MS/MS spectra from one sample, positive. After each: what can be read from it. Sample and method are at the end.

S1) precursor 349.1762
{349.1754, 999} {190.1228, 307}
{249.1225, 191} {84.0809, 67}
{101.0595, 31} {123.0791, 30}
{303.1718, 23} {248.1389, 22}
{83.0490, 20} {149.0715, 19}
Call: Unknown. Observed at 151 s.

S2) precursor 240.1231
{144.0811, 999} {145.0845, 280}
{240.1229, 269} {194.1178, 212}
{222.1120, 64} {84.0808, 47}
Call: Likely formula C12H17NO4 ([M+H]+, ion C12H18NO4+). Observed at 151 s.
Peak formulas, by exact mass: 240.1229 C12H18NO4+ (precursor); 222.1120 C12H16NO3+ (loss of H2O); 194.1178 C11H16NO2+ (loss of CH2O2); 144.0811 C10H10N+ (loss of C2H8O4); 84.0808 C5H10N+ (loss of C7H8O4)

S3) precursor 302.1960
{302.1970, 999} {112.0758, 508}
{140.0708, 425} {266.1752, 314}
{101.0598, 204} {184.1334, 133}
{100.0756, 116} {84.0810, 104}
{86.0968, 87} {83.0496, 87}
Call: Likely formula C15H27NO5 ([M+H]+, ion C15H28NO5+). Observed at 158 s.
Peak formulas, by exact mass: 302.1970 C15H28NO5+ (precursor); 266.1752 C15H24NO3+ (loss of 2 H2O); 184.1334 C10H18NO2+ (loss of C5H10O3); 140.0708 C7H10NO2+ (loss of C8H18O3); 112.0758 C6H10NO+ (loss of C9H18O4); 101.0598 C5H9O2+; 100.0756 C5H10NO+; 86.0968 C5H12N+; 84.0810 C5H10N+; 83.0496 C5H7O+

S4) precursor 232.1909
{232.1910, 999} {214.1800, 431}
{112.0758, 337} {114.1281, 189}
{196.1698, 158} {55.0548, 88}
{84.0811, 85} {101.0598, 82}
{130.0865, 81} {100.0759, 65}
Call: Likely formula C12H25NO3 ([M+H]+, ion C12H26NO3+). Observed at 160 s.
Peak formulas, by exact mass: 232.1910 C12H26NO3+ (precursor); 214.1800 C12H24NO2+ (loss of H2O); 196.1698 C12H22NO+ (loss of 2 H2O); 130.0865 C6H12NO2+ (loss of C6H14O); 114.1281 C7H16N+ (loss of C5H10O3); 112.0758 C6H10NO+ (loss of C6H16O2); 101.0598 C5H9O2+ (loss of C7H17NO); 100.0759 C5H10NO+ (loss of C7H16O2); 84.0811 C5H10N+ (loss of C7H16O3); 55.0548 C4H7+ (loss of C8H19NO3)

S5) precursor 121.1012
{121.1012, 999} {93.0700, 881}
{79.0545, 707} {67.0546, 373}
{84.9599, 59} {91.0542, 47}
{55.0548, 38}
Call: Composition C9H13+; not identified further. Observed at 161 s.
Peak formulas, by exact mass: 121.1012 C9H13+ (precursor); 93.0700 C7H9+ (loss of C2H4); 91.0542 C7H7+ (loss of C2H6); 79.0545 C6H7+ (loss of C3H6); 67.0546 C5H7+ (loss of C4H6); 55.0548 C4H7+ (loss of C5H6)

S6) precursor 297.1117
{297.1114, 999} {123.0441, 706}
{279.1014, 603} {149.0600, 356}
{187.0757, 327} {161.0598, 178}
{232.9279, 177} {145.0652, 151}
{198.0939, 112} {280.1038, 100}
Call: Composition C18H17O4+; not identified further. Observed at 162 s.
Peak formulas, by exact mass: 297.1114 C18H17O4+ (precursor); 279.1014 C18H15O3+ (loss of H2O); 187.0757 C12H11O2+ (loss of C6H6O2); 161.0598 C10H9O2+ (loss of C8H8O2); 149.0600 C9H9O2+ (loss of C9H8O2); 145.0652 C10H9O+ (loss of C8H8O3); 123.0441 C7H7O2+ (loss of C11H10O2)

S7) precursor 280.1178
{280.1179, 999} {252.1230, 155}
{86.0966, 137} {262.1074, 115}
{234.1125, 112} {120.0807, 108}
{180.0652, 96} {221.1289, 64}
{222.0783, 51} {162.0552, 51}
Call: Composition C14H18NO5+; not identified further. Observed at 164 s.
Peak formulas, by exact mass: 280.1179 C14H18NO5+ (precursor); 262.1074 C14H16NO4+ (loss of H2O); 252.1230 C13H18NO4+ (loss of CO); 234.1125 C13H16NO3+ (loss of CH2O2); 180.0652 C9H10NO3+ (loss of C5H8O2); 162.0552 C9H8NO2+ (loss of C5H10O3); 120.0807 C8H10N+ (loss of C6H8O5); 86.0966 C5H12N+ (loss of C9H6O5)

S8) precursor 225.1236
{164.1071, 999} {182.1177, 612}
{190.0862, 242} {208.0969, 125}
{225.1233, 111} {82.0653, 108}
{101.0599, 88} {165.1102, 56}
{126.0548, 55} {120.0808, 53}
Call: Likely formula C11H16N2O3 ([M+H]+, ion C11H17N2O3+). Observed at 164 s.
Peak formulas, by exact mass: 225.1233 C11H17N2O3+ (precursor); 208.0969 C11H14NO3+ (loss of NH3); 190.0862 C11H12NO2+ (loss of H2O + NH3); 182.1177 C10H16NO2+ (loss of HNCO); 164.1071 C10H14NO+ (loss of CH3NO2); 126.0548 C6H8NO2+ (loss of C5H9NO); 120.0808 C8H10N+ (loss of C3H7NO3); 101.0599 C5H9O2+ (loss of C6H8N2O); 82.0653 C5H8N+ (loss of C6H9NO3)

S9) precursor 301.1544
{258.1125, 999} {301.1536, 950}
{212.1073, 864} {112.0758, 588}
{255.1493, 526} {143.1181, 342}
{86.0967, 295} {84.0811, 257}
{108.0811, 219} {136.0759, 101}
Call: Composition C17H21N2O3+; not identified further. Class: Carboxylic acids and derivatives. Observed at 166 s.
Peak formulas, by exact mass: 301.1536 C17H21N2O3+ (precursor); 258.1125 C15H16NO3+ (loss of C2H5N); 255.1493 C16H19N2O+ (loss of CH2O2); 212.1073 C14H14NO+ (loss of C3H7NO2); 143.1181 C7H15N2O+ (loss of C10H6O2); 136.0759 C8H10NO+ (loss of C9H11NO2); 112.0758 C6H10NO+ (loss of C11H11NO2); 108.0811 C7H10N+ (loss of C10H11NO3); 86.0967 C5H12N+; 84.0811 C5H10N+

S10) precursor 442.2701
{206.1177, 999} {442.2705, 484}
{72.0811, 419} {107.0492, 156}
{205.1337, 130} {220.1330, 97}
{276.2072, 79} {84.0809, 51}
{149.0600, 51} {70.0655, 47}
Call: Likely formula C25H35N3O4 ([M+H]+, ion C25H36N3O4+). Class: Phenols. Observed at 168 s.
Structure candidates for C25H35N3O4 [M+H]+, most likely first: NCCCCN(CCCNC(=O)CCc1ccc(O)cc1)C(=O)CCc1ccc(O)cc1 (in silico) (17%); O=C(CCc1ccc(O)cc1)NCCCCNCCCNC(=O)CCc1ccc(O)cc1 (in silico) (3%); other (80%)
Peak formulas, by exact mass: 442.2705 C25H36N3O4+ (precursor); 276.2072 C16H26N3O+ (loss of C9H10O3); 220.1330 C13H18NO2+; 206.1177 C12H16NO2+; 205.1337 C12H17N2O+; 149.0600 C9H9O2+; 107.0492 C7H7O+; 84.0809 C5H10N+; 72.0811 C4H10N+; 70.0655 C4H8N+

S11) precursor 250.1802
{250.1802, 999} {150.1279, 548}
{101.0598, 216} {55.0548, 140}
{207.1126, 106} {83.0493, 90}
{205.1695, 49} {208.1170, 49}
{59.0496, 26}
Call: Composition C15H24NO2+; not identified further. Observed at 171 s.
Peak formulas, by exact mass: 250.1802 C15H24NO2+ (precursor); 150.1279 C10H16N+ (loss of C5H8O2); 101.0598 C5H9O2+ (loss of C10H15N); 83.0493 C5H7O+ (loss of C10H17NO); 59.0496 C3H7O+ (loss of C12H17NO); 55.0548 C4H7+ (loss of C11H17NO2)

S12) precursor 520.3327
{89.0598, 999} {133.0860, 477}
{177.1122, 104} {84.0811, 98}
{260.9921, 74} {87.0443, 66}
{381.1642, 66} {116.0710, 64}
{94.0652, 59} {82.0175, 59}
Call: undecaethylene glycol, OCCOCCOCCOCCOCCOCCOCCOCCOCCOCCOCCO; C22H46O12, [M+NH4]+. No standard was run. Class: Organooxygen compounds. Observed at 172 s.
Structure candidates for C22H46O12 [M+NH4]+, most likely first: undecaethylene glycol, OCCOCCOCCOCCOCCOCCOCCOCCOCCOCCOCCO (92%); other (8%)
Peak formulas, by exact mass: 177.1122 C8H17O4+ (piece *CCOCCOCCOCCO); 133.0860 C6H13O3+ (piece *CCOCCOCCO); 89.0598 C4H9O2+ (piece *CCOCCO); 87.0443 C4H7O2+

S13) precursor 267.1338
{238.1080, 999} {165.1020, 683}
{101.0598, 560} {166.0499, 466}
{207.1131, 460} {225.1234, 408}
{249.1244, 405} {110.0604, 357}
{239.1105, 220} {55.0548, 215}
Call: Best ion formula, uncertain: C13H19N2O4+. Observed at 173 s.
Peak formulas, by exact mass: 249.1244 C13H17N2O3+ (loss of H2O); 238.1080 C12H16NO4+ (loss of CH3N); 225.1234 C11H17N2O3+ (loss of C2H2O); 207.1131 C11H15N2O2+ (loss of C2H4O2); 166.0499 C8H8NO3+ (loss of C5H11NO); 165.1020 C9H13N2O+ (loss of C4H6O3); 110.0604 C6H8NO+ (loss of C7H11NO3); 101.0598 C5H9O2+ (loss of C8H10N2O2); 55.0548 C4H7+

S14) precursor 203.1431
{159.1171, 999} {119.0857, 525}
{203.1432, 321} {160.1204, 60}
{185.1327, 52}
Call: Composition C14H19O+; not identified further. Observed at 178 s.
Peak formulas, by exact mass: 203.1432 C14H19O+ (precursor); 185.1327 C14H17+ (loss of H2O); 159.1171 C12H15+ (loss of C2H4O); 119.0857 C9H11+ (loss of C5H8O)

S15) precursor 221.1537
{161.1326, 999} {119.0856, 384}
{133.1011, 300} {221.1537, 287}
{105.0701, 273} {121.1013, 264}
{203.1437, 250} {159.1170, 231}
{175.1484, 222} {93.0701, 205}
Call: Composition C14H21O2+; not identified further. Observed at 179 s.
Peak formulas, by exact mass: 221.1537 C14H21O2+ (precursor); 203.1437 C14H19O+ (loss of H2O); 175.1484 C13H19+ (loss of CH2O2); 161.1326 C12H17+ (loss of C2H4O2); 159.1170 C12H15+ (loss of C2H6O2); 133.1011 C10H13+ (loss of C4H8O2); 121.1013 C9H13+ (loss of C5H8O2); 119.0856 C9H11+ (loss of C5H10O2); 105.0701 C8H9+ (loss of C6H12O2); 93.0701 C7H9+ (loss of C7H12O2)

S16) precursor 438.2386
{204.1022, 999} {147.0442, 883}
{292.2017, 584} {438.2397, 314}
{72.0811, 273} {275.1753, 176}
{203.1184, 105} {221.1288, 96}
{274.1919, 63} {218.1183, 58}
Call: Formula C25H31N3O4, ion [M+H]+. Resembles Dicoumaroyl Spermidine (O=C(C=Cc1ccc(O)cc1)NCCCCNCCCNC(=O)C=Cc1ccc(O)cc1) but not peak for peak; possibly an isomer. Observed at 180 s.
Peak formulas, by exact mass: 438.2397 C25H32N3O4+ (precursor); 292.2017 C16H26N3O2+ (loss of C9H6O2); 275.1753 C16H23N2O2+ (loss of C9H9NO2); 274.1919 C16H24N3O+ (loss of C9H8O3); 221.1288 C12H17N2O2+; 204.1022 C12H14NO2+; 203.1184 C12H15N2O+; 147.0442 C9H7O2+; 72.0811 C4H10N+

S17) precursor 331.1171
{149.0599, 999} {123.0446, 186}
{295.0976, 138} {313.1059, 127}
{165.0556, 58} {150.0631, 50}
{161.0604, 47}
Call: Likely formula C18H18O6 ([M+H]+, ion C18H19O6+). Class: Furanoid lignans. Observed at 182 s.
Structure candidates for C18H18O6 [M+H]+, most likely first: 3,4-bis[(3,4-dihydroxyphenyl)methyl]oxolan-2-one, O=C1OCC(Cc2ccc(O)c(O)c2)C1Cc1ccc(O)c(O)c1 (13%); O=C1OCC(Cc2cc(O)cc(O)c2)C1Cc1cc(O)cc(O)c1 (in silico) (6%); other (81%)
Peak formulas, by exact mass: 313.1059 C18H17O5+ (loss of H2O); 295.0976 C18H15O4+ (loss of 2 H2O); 165.0556 C9H9O3+ (loss of C9H10O3); 161.0604 C10H9O2+ (loss of C8H10O4); 149.0599 C9H9O2+ (loss of C9H10O4); 123.0446 C7H7O2+

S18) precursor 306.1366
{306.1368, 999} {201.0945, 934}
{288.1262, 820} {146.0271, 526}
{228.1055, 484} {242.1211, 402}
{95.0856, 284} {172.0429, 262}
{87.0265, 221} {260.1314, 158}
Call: Likely formula C13H23NO5S ([M+H]+, ion C13H24NO5S+). Class: Carboxylic acids and derivatives. Observed at 188 s.
Peak formulas, by exact mass: 306.1368 C13H24NO5S+ (precursor); 288.1262 C13H22NO4S+ (loss of H2O); 260.1314 C12H22NO3S+ (loss of CH2O2); 242.1211 C12H20NO2S+ (loss of CH2O2 + H2O); 228.1055 C11H18NO2S+ (loss of C2H6O3); 201.0945 C10H17O2S+ (loss of C3H7NO3); 172.0429 C7H10NO2S+ (loss of C6H14O3); 146.0271 C5H8NO2S+ (loss of C8H16O3); 95.0856 C7H11+; 87.0265 C4H7S+

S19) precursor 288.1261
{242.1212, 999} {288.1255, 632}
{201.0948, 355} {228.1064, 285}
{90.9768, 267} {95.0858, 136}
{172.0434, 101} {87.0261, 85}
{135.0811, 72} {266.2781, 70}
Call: Composition C13H22NO4S+; not identified further. Class: Carboxylic acids and derivatives. Observed at 188 s.
Peak formulas, by exact mass: 288.1255 C13H22NO4S+ (precursor); 242.1212 C12H20NO2S+ (loss of CH2O2); 228.1064 C11H18NO2S+ (loss of C2H4O2); 201.0948 C10H17O2S+ (loss of C3H5NO2); 172.0434 C7H10NO2S+ (loss of C6H12O2); 135.0811 C9H11O+ (loss of C4H11NO3S); 95.0858 C7H11+ (loss of C6H11NO4S); 87.0261 C4H7S+

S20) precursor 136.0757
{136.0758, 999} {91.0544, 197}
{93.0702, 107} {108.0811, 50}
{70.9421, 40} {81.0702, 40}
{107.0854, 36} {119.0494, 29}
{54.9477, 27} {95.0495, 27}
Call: Composition C8H10NO+; not identified further. Observed at 189 s.
Peak formulas, by exact mass: 136.0758 C8H10NO+ (precursor); 119.0494 C8H7O+ (loss of NH3); 108.0811 C7H10N+ (loss of CO); 95.0495 C6H7O+ (loss of C2H3N); 93.0702 C7H9+ (loss of HNCO); 91.0544 C7H7+ (loss of CH3NO); 81.0702 C6H9+ (loss of C2HNO)

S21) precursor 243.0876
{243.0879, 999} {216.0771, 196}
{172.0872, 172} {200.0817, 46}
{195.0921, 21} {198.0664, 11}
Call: lumichrome, Cc1cc2nc3[nH]c(=O)[nH]c(=O)c3nc2cc1C; C12H10N4O2, [M+H]+. No standard was run. Class: Pteridines and derivatives. Observed at 194 s.
Structure candidates for C12H10N4O2 [M+H]+, most likely first: lumichrome, Cc1cc2nc3[nH]c(=O)[nH]c(=O)c3nc2cc1C (94%); other (6%)
Peak formulas, by exact mass: 243.0879 C12H11N4O2+ (precursor); 216.0771 C11H10N3O2+ (loss of HCN); 200.0817 C11H10N3O+ (loss of HNCO); 198.0664 C11H8N3O+ (loss of CH3NO); 172.0872 C10H10N3+ (loss of C2HNO2)

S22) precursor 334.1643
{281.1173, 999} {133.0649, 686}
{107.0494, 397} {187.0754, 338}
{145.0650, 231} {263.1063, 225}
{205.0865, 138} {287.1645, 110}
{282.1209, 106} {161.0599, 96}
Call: Likely formula C18H20O5 ([M+NH4]+, ion C18H24NO5+). Observed at 196 s.
Peak formulas, by exact mass: 281.1173 C18H17O3+ (loss of 2 H2O + NH3); 263.1063 C18H15O2+ (loss of H9NO3); 205.0865 C12H13O3+ (loss of C6H11NO2); 187.0754 C12H11O2+ (loss of C6H13NO3); 161.0599 C10H9O2+ (loss of C8H15NO3); 145.0650 C10H9O+ (loss of C8H15NO4); 133.0649 C9H9O+; 107.0494 C7H7O+

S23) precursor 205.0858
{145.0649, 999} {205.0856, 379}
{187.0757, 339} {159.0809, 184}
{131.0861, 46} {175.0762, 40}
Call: Composition C12H13O3+; not identified further. Observed at 197 s.
Peak formulas, by exact mass: 205.0856 C12H13O3+ (precursor); 187.0757 C12H11O2+ (loss of H2O); 175.0762 C11H11O2+ (loss of CH2O); 159.0809 C11H11O+ (loss of CH2O2); 145.0649 C10H9O+ (loss of C2H4O2); 131.0861 C10H11+ (loss of C2H2O3)

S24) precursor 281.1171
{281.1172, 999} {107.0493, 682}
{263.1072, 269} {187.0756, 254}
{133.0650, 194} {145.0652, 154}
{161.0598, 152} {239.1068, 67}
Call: Composition C18H17O3+; not identified further. Observed at 198 s.
Peak formulas, by exact mass: 281.1172 C18H17O3+ (precursor); 263.1072 C18H15O2+ (loss of H2O); 239.1068 C16H15O2+ (loss of C2H2O); 187.0756 C12H11O2+ (loss of C6H6O); 161.0598 C10H9O2+ (loss of C8H8O); 145.0652 C10H9O+ (loss of C8H8O2); 133.0650 C9H9O+ (loss of C9H8O2); 107.0493 C7H7O+ (loss of C11H10O2)

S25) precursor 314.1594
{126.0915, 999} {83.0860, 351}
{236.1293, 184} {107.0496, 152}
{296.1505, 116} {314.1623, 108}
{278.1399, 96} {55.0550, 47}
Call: Composition C15H24NO6+; not identified further. Class: Carboxylic acids and derivatives. Observed at 199 s.
Peak formulas, by exact mass: 314.1623 C15H24NO6+ (precursor); 296.1505 C15H22NO5+ (loss of H2O); 278.1399 C15H20NO4+ (loss of 2 H2O); 236.1293 C13H18NO3+ (loss of C2H6O3); 126.0915 C7H12NO+ (loss of C8H12O5); 107.0496 C7H7O+; 83.0860 C6H11+; 55.0550 C4H7+

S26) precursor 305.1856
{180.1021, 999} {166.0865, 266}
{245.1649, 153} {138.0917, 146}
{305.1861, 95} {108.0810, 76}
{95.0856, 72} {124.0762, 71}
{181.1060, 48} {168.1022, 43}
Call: Composition C17H25N2O3+; not identified further. Observed at 206 s.
Peak formulas, by exact mass: 305.1861 C17H25N2O3+ (precursor); 245.1649 C15H21N2O+ (loss of C2H4O2); 180.1021 C10H14NO2+ (loss of C7H11NO); 168.1022 C9H14NO2+ (loss of C8H11NO); 166.0865 C9H12NO2+ (loss of C8H13NO); 138.0917 C8H12NO+ (loss of C9H13NO2); 124.0762 C7H10NO+ (loss of C10H15NO2); 108.0810 C7H10N+ (loss of C10H15NO3); 95.0856 C7H11+

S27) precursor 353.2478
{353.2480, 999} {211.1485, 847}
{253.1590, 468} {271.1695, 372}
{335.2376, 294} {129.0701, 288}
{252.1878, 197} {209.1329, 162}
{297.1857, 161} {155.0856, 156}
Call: Composition C24H33O2+; not identified further. Observed at 214 s.
Peak formulas, by exact mass: 353.2480 C24H33O2+ (precursor); 335.2376 C24H31O+ (loss of H2O); 297.1857 C20H25O2+ (loss of C4H8); 271.1695 C18H23O2+ (loss of C6H10); 253.1590 C18H21O+ (loss of C6H12O); 252.1878 C19H24+•; 211.1485 C16H19+ (loss of C8H14O2); 209.1329 C16H17+ (loss of C8H16O2); 155.0856 C12H11+ (loss of C12H22O2); 129.0701 C10H9+

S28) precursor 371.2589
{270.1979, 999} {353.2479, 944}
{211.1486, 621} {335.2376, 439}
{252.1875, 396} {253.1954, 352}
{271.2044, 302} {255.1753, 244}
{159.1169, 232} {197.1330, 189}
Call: Composition C24H35O3+; not identified further. Class: Steroids and steroid derivatives. Observed at 214 s.
Peak formulas, by exact mass: 353.2479 C24H33O2+ (loss of H2O); 335.2376 C24H31O+ (loss of 2 H2O); 270.1979 C19H26O+•; 255.1753 C18H23O+ (loss of C6H12O2); 253.1954 C19H25+ (loss of C5H10O3); 252.1875 C19H24+•; 211.1486 C16H19+ (loss of C8H16O3); 197.1330 C15H17+ (loss of C9H18O3); 159.1169 C12H15+

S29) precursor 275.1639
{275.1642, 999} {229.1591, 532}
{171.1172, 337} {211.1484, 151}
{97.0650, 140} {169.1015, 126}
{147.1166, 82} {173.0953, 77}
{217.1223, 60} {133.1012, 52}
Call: Composition C17H23O3+; not identified further. Observed at 215 s.
Peak formulas, by exact mass: 275.1642 C17H23O3+ (precursor); 229.1591 C16H21O+ (loss of CH2O2); 217.1223 C14H17O2+ (loss of C3H6O); 211.1484 C16H19+ (loss of CH2O2 + H2O); 173.0953 C12H13O+ (loss of C5H10O2); 171.1172 C13H15+ (loss of C4H8O3); 169.1015 C13H13+ (loss of C4H10O3); 147.1166 C11H15+ (loss of C6H8O3); 133.1012 C10H13+ (loss of C7H10O3); 97.0650 C6H9O+ (loss of C11H14O2)

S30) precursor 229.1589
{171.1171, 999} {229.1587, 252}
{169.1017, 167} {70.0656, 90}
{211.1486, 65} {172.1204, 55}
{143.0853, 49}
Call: Composition C16H21O+; not identified further. Possibly formed in the source. Observed at 215 s.
Peak formulas, by exact mass: 229.1587 C16H21O+ (precursor); 211.1486 C16H19+ (loss of H2O); 171.1171 C13H15+ (loss of C3H6O); 169.1017 C13H13+ (loss of C3H8O); 143.0853 C11H11+ (loss of C5H10O)

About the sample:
Organism or sample type: Rattus norvegicus
Acquired on: Q Exactive
Preparation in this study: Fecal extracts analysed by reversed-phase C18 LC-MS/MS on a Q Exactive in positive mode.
Material: feces
Treatment: control diet
Data set: ONR Primary - Rat - fecal
